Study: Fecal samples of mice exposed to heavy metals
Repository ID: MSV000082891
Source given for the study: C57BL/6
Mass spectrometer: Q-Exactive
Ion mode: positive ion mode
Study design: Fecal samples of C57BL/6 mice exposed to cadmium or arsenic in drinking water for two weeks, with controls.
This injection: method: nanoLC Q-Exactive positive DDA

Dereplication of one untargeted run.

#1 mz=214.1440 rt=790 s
70.066	41	C4H8N+
71.086	3
81.071	22	C6H9+
99.081	7	C6H11O+
109.102	3
116.071	100	C5H10NO2+ loss of C6H10O
151.112	6	C10H15O+ loss of CH5NO2
168.139	7	C10H18NO+ loss of CH2O2
214.144	8	C11H20NO3+ precursor
Likely formula C11H19NO3 ([M+H]+, ion C11H20NO3+).
Chance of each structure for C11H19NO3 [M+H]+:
- 1-(4-methylpentanoyl)pyrrolidine-2-carboxylic acid, CC(C)CCC(=O)N1CCCC1C(=O)O (in silico): 0.11
- 1-hexanoylpyrrolidine-2-carboxylic acid, CCCCCC(=O)N1CCCC1C(=O)O: 0.08
- not listed: 0.81

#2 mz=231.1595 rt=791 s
67.055	27	C5H7+
69.071	21	C5H9+
71.086	29	C5H11+
79.055	31	C6H7+
81.071	37	C6H9+
83.086	13	C6H11+
85.102	31	C6H13+
93.071	66	C7H9+
95.086	34	C7H11+
97.066	23	C6H9O+
99.081	52	C6H11O+
107.086	44	C8H11+
109.102	42	C8H13+
111.045	18	C6H7O2+
113.097	51	C7H13O+
121.102	26	C9H13+
135.117	25	C10H15+ loss of C2H8O4
137.097	30	C9H13O+ loss of C3H10O3
149.133	100	C11H17+ loss of CH6O4
155.107	61	C9H15O2+ loss of C3H8O2
167.144	15	C11H19O+ loss of CH2O2 + H2O
213.128	13
Likely formula C12H22O4 ([M+H]+, ion C12H23O4+).

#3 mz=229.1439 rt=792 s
81.071	18	C6H9+
83.086	16	C6H11+
95.086	26	C7H11+
99.081	65	C6H11O+
105.071	18	C8H9+
107.086	21	C8H11+
109.102	27	C8H13+
111.045	15	C6H7O2+
115.076	15	C6H11O2+
121.102	14	C9H13+
123.117	29	C9H15+
133.102	27	C10H13+ loss of C2H8O4
147.117	76	C11H15+ loss of CH6O4
151.112	21	C10H15O+ loss of C2H6O3
155.107	20	C9H15O2+ loss of C3H6O2
165.128	100	C11H17O+ loss of CH2O2 + H2O
169.123	16	C10H17O2+ loss of C2H4O2
193.123	26	C12H17O2+ loss of 2 H2O
193.160	20
211.134	20	C12H19O3+ loss of H2O
211.170	31
229.144	17	C12H21O4+ precursor
Likely formula C12H20O4 ([M+H]+, ion C12H21O4+).

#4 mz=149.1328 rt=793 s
59.050	10
67.055	11	C5H7+ loss of C6H10
69.071	7	C5H9+ loss of C6H8
73.066	16
79.055	27	C6H7+ loss of C5H10
81.071	32	C6H9+ loss of C5H8
83.086	4	C6H11+ loss of C5H6
87.045	4
91.055	12	C7H7+ loss of C4H10
93.071	60	C7H9+ loss of C4H8
95.050	4
95.086	4	C7H11+ loss of C4H6
103.055	4
105.071	6	C8H9+ loss of C3H8
107.050	6
107.086	48	C8H11+ loss of C3H6
121.029	9
121.065	7
121.102	30	C9H13+ loss of C2H4
131.050	10
131.086	6
149.133	100	C11H17+ precursor
Ion formula C11H17+; adduct and structure open. May be an in-source fragment of 2.

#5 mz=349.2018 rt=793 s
81.071	12	C6H9+
93.071	7	C7H9+
95.086	10	C7H11+
107.086	8	C8H11+
109.102	10	C8H13+
121.102	9	C9H13+
125.097	8	C8H13O+
135.117	8	C10H15+
229.196	7	C17H25+
239.180	12	C18H23+
253.087	19
254.090	62
257.191	65	C18H25O+ loss of C2H4O4
271.098	8
272.101	22
273.186	10	C18H25O2+ loss of C2H4O3
277.217	14	C18H29O2+ loss of C2O3
285.186	88	C19H25O2+ loss of CH2O2 + H2O
295.229	8
303.197	100	C19H27O3+ loss of CH2O2
331.192	19	C20H27O4+ loss of H2O
349.205	16	C20H29O5+ precursor
Likely formula C20H28O5 ([M+H]+, ion C20H29O5+).

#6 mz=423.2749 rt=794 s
95.086	10	C7H11+
121.102	7	C9H13+
145.102	6	C11H13+
159.117	6	C12H15+
163.112	11	C11H15O+
181.123	14	C11H17O2+
223.149	7	C17H19+
225.128	6	C16H17O+
243.139	13
251.180	8
269.155	8
305.227	8	C23H29+
309.186	9	C21H25O2+
315.212	9
323.238	9	C23H31O+
325.217	9
333.222	46	C24H29O+ loss of H10O5
341.249	7	C23H33O2+ loss of CH6O4
343.228	11
351.233	100	C24H31O2+ loss of H8O4
369.244	68	C24H33O3+ loss of 3 H2O
387.254	13	C24H35O4+ loss of 2 H2O
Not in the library, but it fragments like 3a-7,12-diketo-cholanic-acid (CC(CCC(=O)O)C1CCC2C3C(=O)CC4CC(O)CCC4(C)C3CC(=O)C12C) offset by +18.0106 = +H2O. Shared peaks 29, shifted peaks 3. Ion formula C24H39O6+. The formula is firmer than the structure.

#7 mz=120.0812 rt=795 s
65.040	2	C5H5+ loss of C3H5N
74.061	2
77.040	1	C6H5+ loss of C2H5N
79.055	2	C6H7+ loss of C2H3N
84.961	2
88.005	2
91.055	7	C7H7+ loss of CH3N
92.050	2	C6H6N+ loss of C2H4
92.058	5
93.071	18	C7H9+ loss of HCN
95.050	4
103.055	26	C8H7+ loss of NH3
105.045	2
105.070	2
120.081	100	C8H10N+ precursor
Ion formula C8H10N+; adduct and structure open.

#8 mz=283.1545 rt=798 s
81.071	5	C6H9+
89.060	20	C4H9O2+
95.086	8	C7H11+
107.050	10	C7H7O+
107.086	14	C8H11+
109.102	5	C8H13+
121.102	6	C9H13+
123.081	6	C8H11O+
133.086	8	C6H13O3+
139.040	5	C7H7O3+
149.097	8	C10H13O+
151.039	77	C8H7O3+
161.097	10	C11H13O+
175.076	6
193.087	85	C11H13O3+ loss of C4H10O2
203.144	7	C14H19O+ loss of CH4O4
205.086	100	C12H13O3+ loss of C3H10O2
219.102	7	C13H15O3+ loss of C2H8O2
219.138	7	C14H19O2+ loss of CH2O2 + H2O
229.123	6	C15H17O2+ loss of 3 H2O
247.133	62	C15H19O3+ loss of 2 H2O
247.170	6
Likely formula C15H22O5 ([M+H]+, ion C15H23O5+).

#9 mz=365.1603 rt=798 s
159.117	4	C12H15+
185.133	10	C14H17+
199.113	10	C14H15O+
201.092	9	C13H13O2+
222.124	6
223.061	5	C11H11O5+
227.108	10	C15H15O2+
227.143	11	C16H19O+
229.123	11	C15H17O2+
245.118	77	C15H17O3+
247.134	6	C15H19O3+
255.139	15	C17H19O2+
273.113	65	C16H17O4+ loss of C3H8O3
273.149	100	C17H21O3+ loss of C2H4O4
275.165	6	C17H23O3+ loss of C2H2O4
283.134	5	C18H19O3+ loss of CH6O4
291.124	53	C16H19O5+ loss of C3H6O2
301.144	69	C18H21O4+ loss of CH2O2 + H2O
319.156	24	C18H23O5+ loss of CH2O2
329.140	5	C19H21O5+ loss of 2 H2O
329.212	6
347.150	6	C19H23O6+ loss of H2O
Likely formula C19H24O7 ([M+H]+, ion C19H25O7+).

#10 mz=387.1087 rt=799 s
81.071	19	C6H9+
95.086	25	C7H11+
99.045	19	C5H7O2+
107.086	22	C8H11+
121.102	26	C9H13+
123.081	19	C8H11O+
137.060	29	C8H9O2+
147.045	24	C9H7O2+
150.068	20	C9H10O2+•
175.040	21	C10H7O3+
193.050	39	C10H9O4+
201.055	100	C12H9O3+
265.087	43	C17H13O3+
293.082	36	C18H13O4+ loss of C2H6O4
307.098	39	C19H15O4+ loss of CH4O4
308.069	39	C18H12O5+•
323.092	38	C19H15O5+ loss of CH2O2 + H2O
325.108	19	C19H17O5+ loss of CH2O3
351.088	53	C20H15O6+ loss of 2 H2O
351.234	27
369.098	37	C20H17O7+ loss of H2O
369.244	18
Best formula C20H18O8 as [M+H]+; not identified further.

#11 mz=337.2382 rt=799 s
81.071	60	C6H9+
93.071	45	C7H9+
95.050	40	C6H7O+
95.086	100	C7H11+
107.086	65	C8H11+
109.065	45	C7H9O+
109.102	89	C8H13+
119.086	43	C9H11+
121.102	69	C9H13+
123.117	38	C9H15+
133.102	38	C10H13+
135.081	41	C9H11O+
137.097	81	C9H13O+
139.112	33	C9H15O+
151.112	33	C10H15O+
165.092	78	C10H13O2+
174.055	67
181.050	36	C9H9O4+
202.051	67
220.061	48
291.114	56
301.218	35	C20H29O2+ loss of 2 H2O
Ion formula C20H33O4+; adduct and structure open.

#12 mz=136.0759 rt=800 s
91.055	11	C7H7+ loss of CH3NO
93.071	3
94.066	13	C6H8N+ loss of C2H2O
118.066	100	C8H8N+ loss of H2O
136.076	73	C8H10NO+ precursor
Ion formula C8H10NO+; adduct and structure open.

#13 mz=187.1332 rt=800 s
57.071	5	C4H9+
67.055	12	C5H7+
69.071	4	C5H9+
71.050	4	C4H7O+
81.071	25	C6H9+
83.086	5	C6H11+
85.066	4	C5H9O+
93.071	5	C7H9+ loss of C3H10O3
95.086	10	C7H11+ loss of C3H8O3
97.102	6	C7H13+ loss of C3H6O3
99.081	4
107.086	4	C8H11+ loss of C2H8O3
109.065	16	C7H9O+ loss of C3H10O2
109.102	21	C8H13+ loss of C2H6O3
119.976	4
123.081	4	C8H11O+ loss of C2H8O2
123.117	100	C9H15+ loss of CH2O2 + H2O
127.076	14	C7H11O2+ loss of C3H8O
133.101	5	C10H13+ loss of 3 H2O
141.128	25	C9H17O+ loss of CH2O2
145.102	3
169.123	4	C10H17O2+ loss of H2O
Level 3: related to the [M+H]+ ion of 3-hydroxy-8-undecenoic acid, CCC=CCCCCC(O)CC(=O)O, with -CH2 (-14.0157 Da). 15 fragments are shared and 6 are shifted. Likely C10H18O3, observed as [M+H]+. Treat the relationship as a lead only.

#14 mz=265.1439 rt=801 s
81.071	52	C6H9+
93.071	31	C7H9+
95.086	57	C7H11+
105.071	32	C8H9+
107.086	37	C8H11+
119.086	29	C9H11+
121.102	27	C9H13+
123.081	30	C8H11O+
135.081	37	C9H11O+
137.060	27	C8H9O2+
145.102	29	C11H13+
159.117	33	C12H15+
173.060	34
173.133	34	C13H17+ loss of C2H4O4
187.112	35	C13H15O+ loss of C2H6O3
191.071	46	C11H11O3+ loss of C4H10O
201.128	66	C14H17O+ loss of CH2O2 + H2O
205.087	100	C12H13O3+ loss of C3H8O
229.123	64	C15H17O2+ loss of 2 H2O
247.133	95	C15H19O3+ loss of H2O
247.170	28
265.143	40	C15H21O4+ precursor
Likely formula C15H20O4 ([M+H]+, ion C15H21O4+).

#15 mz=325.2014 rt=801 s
81.071	40	C6H9+
83.050	100	C5H7O+
93.071	29	C7H9+
95.086	45	C7H11+
97.066	24	C6H9O+
107.086	31	C8H11+
109.102	41	C8H13+
111.081	25	C7H11O+
119.086	24	C9H11+
121.102	26	C9H13+
123.081	32	C8H11O+
125.097	23	C8H13O+
133.102	28	C10H13+
137.097	22	C9H13O+
145.102	22	C11H13+
147.117	23	C11H15+
207.139	26	C13H19O2+
261.186	33	C17H25O2+ loss of CH2O2 + H2O
271.170	32	C18H23O2+ loss of 3 H2O
289.181	51	C18H25O3+ loss of 2 H2O
307.192	25	C18H27O4+ loss of H2O
325.201	48	C18H29O5+ precursor
Ion formula C18H29O5+; adduct and structure open.

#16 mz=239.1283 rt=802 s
95.086	13	C7H11+
107.086	12	C8H11+
109.065	12	C7H9O+
109.102	13	C8H13+
111.045	100	C6H7O2+
111.081	31	C7H11O+
113.060	18	C6H9O2+
119.086	17	C9H11+
121.102	25	C9H13+
123.081	55	C8H11O+
133.102	11	C10H13+
147.117	18	C11H15+ loss of C2H4O4
161.097	13	C11H13O+ loss of C2H6O3
161.133	12	C12H17+ loss of CH2O4
163.112	11	C11H15O+ loss of C2H4O3
175.112	12	C12H15O+ loss of CH2O2 + H2O
175.149	11
193.123	19	C12H17O2+ loss of CH2O2
195.139	17	C12H19O2+ loss of CO2
203.144	17
221.119	13	C13H17O3+ loss of H2O
221.154	19
Ion formula C13H19O4+; adduct and structure open.

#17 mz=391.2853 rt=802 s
57.071	10	C4H9+
71.086	14	C5H11+
81.071	19	C6H9+
93.071	10	C7H9+
95.086	15	C7H11+
107.086	15	C8H11+
109.102	11	C8H13+
119.086	14	C9H11+
121.102	24	C9H13+
133.102	16	C10H13+
135.117	17	C10H15+
145.102	19	C11H13+
147.117	18	C11H15+
149.024	100	C8H5O3+
159.117	28	C12H15+
161.133	20	C12H17+
173.133	13	C13H17+
199.149	11	C15H19+
213.164	16	C16H21+
337.254	17	C24H33O+ loss of 3 H2O
355.264	71	C24H35O2+ loss of 2 H2O
373.275	19	C24H37O3+ loss of H2O
Ion formula C24H39O4+; adduct and structure open.

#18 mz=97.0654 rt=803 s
53.003	2	C3HO+ loss of C3H8
55.019	4	C3H3O+ loss of C3H6
55.055	6	C4H7+ loss of C2H2O
67.055	4	C5H7+ loss of CH2O
69.034	17	C4H5O+ loss of C2H4
69.071	12	C5H9+ loss of CO
78.998	1
79.019	1
79.055	16	C6H7+ loss of H2O
95.050	2
97.065	100	C6H9O+ precursor
Ion formula C6H9O+; adduct and structure open.

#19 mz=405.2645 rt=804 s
81.071	21	C6H9+
93.071	12	C7H9+
95.086	27	C7H11+
97.066	11	C6H9O+
107.086	15	C8H11+
109.102	14	C8H13+
119.086	12	C9H11+
121.102	19	C9H13+
123.081	12	C8H11O+
125.097	13	C8H13O+
145.102	12	C11H13+
147.117	17	C11H15+
157.102	10	C12H13+
159.117	13	C12H15+
175.112	17	C12H15O+
237.112	12
249.112	15	C14H17O4+
333.222	22	C24H29O+ loss of H8O4
341.249	19	C23H33O2+ loss of CH2O2 + H2O
351.233	60	C24H31O2+ loss of 3 H2O
369.244	98	C24H33O3+ loss of 2 H2O
387.255	100	C24H35O4+ loss of H2O
Ion formula C24H37O5+; adduct and structure open.

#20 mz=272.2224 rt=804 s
81.071	5	C6H9+
95.086	8	C7H11+
107.086	4	C8H11+
109.102	5	C8H13+
119.086	4
121.102	3
135.117	4	C10H15+
145.102	3
161.133	4	C12H17+
163.039	8
173.133	3
175.149	7	C13H19+ loss of C2H11NO3
177.165	4
191.180	4
193.159	100	C13H21O+ loss of C2H9NO2
201.165	9	C15H21+ loss of H9NO3
219.140	6
219.175	21	C15H23O+ loss of 2 H2O + NH3
237.186	16	C15H25O2+ loss of H2O + NH3
Likely formula C15H26O3 ([M+NH4]+, ion C15H30NO3+).

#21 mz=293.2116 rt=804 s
81.071	65	C6H9+
91.055	38	C7H7+
93.071	64	C7H9+
95.086	62	C7H11+
101.060	46	C5H9O2+
105.070	54	C8H9+
107.086	73	C8H11+
109.065	53	C7H9O+
109.102	36	C8H13+
119.086	59	C9H11+
121.102	51	C9H13+
123.081	55	C8H11O+
131.086	42	C10H11+
133.102	55	C10H13+
135.117	37	C10H15+
145.101	42	C11H13+
147.117	46	C11H15+
151.112	49	C10H15O+
159.117	41	C12H15+
163.112	37	C11H15O+
181.050	37
275.201	100	C18H27O2+ loss of H2O
Ion formula C18H29O3+; adduct and structure open. Class: Fatty Acyls.

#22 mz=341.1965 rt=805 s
81.071	66	C6H9+
93.071	43	C7H9+
95.086	88	C7H11+
97.066	33	C6H9O+
107.086	55	C8H11+
109.065	41	C7H9O+
109.102	100	C8H13+
111.081	56	C7H11O+
121.102	57	C9H13+
123.081	40	C8H11O+
123.117	47	C9H15+
149.097	45	C10H13O+
149.133	44	C11H17+
151.076	65	C9H11O2+
151.112	44	C10H15O+
167.071	84	C9H11O3+
189.092	49
225.112	44	C12H17O4+
259.170	41	C17H23O2+ loss of CH6O4
277.180	35	C17H25O3+ loss of CH2O2 + H2O
287.165	70	C18H23O3+ loss of 3 H2O
305.175	72	C18H25O4+ loss of 2 H2O
Ion formula C18H29O6+; adduct and structure open.

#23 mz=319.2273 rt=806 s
81.072	8
95.087	13
97.066	8	C6H9O+
99.045	8	C5H7O2+
101.060	6	C5H9O2+
107.086	10	C8H11+
109.102	14	C8H13+
115.076	7	C6H11O2+
119.086	6	C9H11+
121.102	9	C9H13+
123.117	6	C9H15+
147.117	9	C11H15+
159.117	7	C12H15+
173.133	8	C13H17+
191.144	5	C13H19O+
199.149	8	C15H19+
255.211	80	C19H27+ loss of CH2O2 + H2O
273.222	100	C19H29O+ loss of CH2O2
283.206	15	C20H27O+ loss of 2 H2O
291.197	8	C18H27O3+ loss of C2H4
301.217	40	C20H29O2+ loss of H2O
319.227	18	C20H31O3+ precursor
Likely formula C20H30O3 ([M+H]+, ion C20H31O3+). Class: Prenol lipids.
Chance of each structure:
- Isosteviol, CC12CCC3C(CCC4C(C)(C(=O)O)CCCC34C)(CC1=O)C2 as [M+H]+: 0.12
- Steviol, C=C1CC23CCC4C(C)(C(=O)O)CCCC4(C)C2CCC1(O)C3 as [M+H]+: 0.09
- C=C1CCC2C(C)(C(=O)O)CCCC2(C)C1CCC(=CCO)CO as [M+H-H2O]+: 0.07
- CC(C)C1=CC2(O)CCC3C(C)(C)CCCC34C(=O)OC24CC1 as [M+H]+: 0.05
- not listed: 0.67

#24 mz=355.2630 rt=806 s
81.071	46	C6H9+
93.071	26	C7H9+
95.086	34	C7H11+
105.071	24	C8H9+
107.086	33	C8H11+
109.065	16	C7H9O+
109.102	27	C8H13+
119.086	20	C9H11+
121.102	26	C9H13+
123.081	15	C8H11O+
123.117	19	C9H15+
133.102	26	C10H13+
135.117	20	C10H15+
145.102	26	C11H13+
147.117	24	C11H15+
159.117	34	C12H15+
161.133	24	C12H17+
173.133	16	C13H17+
177.128	31	C12H17O+
213.165	38	C16H21+
294.244	33
355.264	100	C24H35O2+ precursor
Ion formula C24H35O2+; adduct and structure open.
Chance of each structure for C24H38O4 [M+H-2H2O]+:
- Apocholic acid, CC(CCC(=O)O)C1CCC2=C3CCC4CC(O)CCC4(C)C3CC(O)C21C: 0.16
- CC(CCC(=O)O)C1CCC2C3C(O)CC4CCC=CC4(C)C3CC(O)C12C: 0.11
- not listed: 0.73

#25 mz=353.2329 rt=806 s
81.071	68	C6H9+
95.086	85	C7H11+
99.045	51	C5H7O2+
107.086	62	C8H11+
109.065	57	C7H9O+
109.102	71	C8H13+
121.102	47	C9H13+
123.081	100	C8H11O+
123.117	74	C9H15+
145.102	49	C11H13+
151.076	52	C9H11O2+
169.087	87	C9H13O3+
175.149	64	C13H19+
179.071	80	C10H11O3+
189.164	49	C14H21+
211.146	60
271.170	73	C18H23O2+ loss of C2H10O3
271.206	48	C19H27O+ loss of CH6O4
289.181	66	C18H25O3+ loss of C2H8O2
299.202	59	C20H27O2+ loss of 3 H2O
317.176	69
317.213	67	C20H29O3+ loss of 2 H2O
Likely formula C20H32O5 ([M+H]+, ion C20H33O5+).
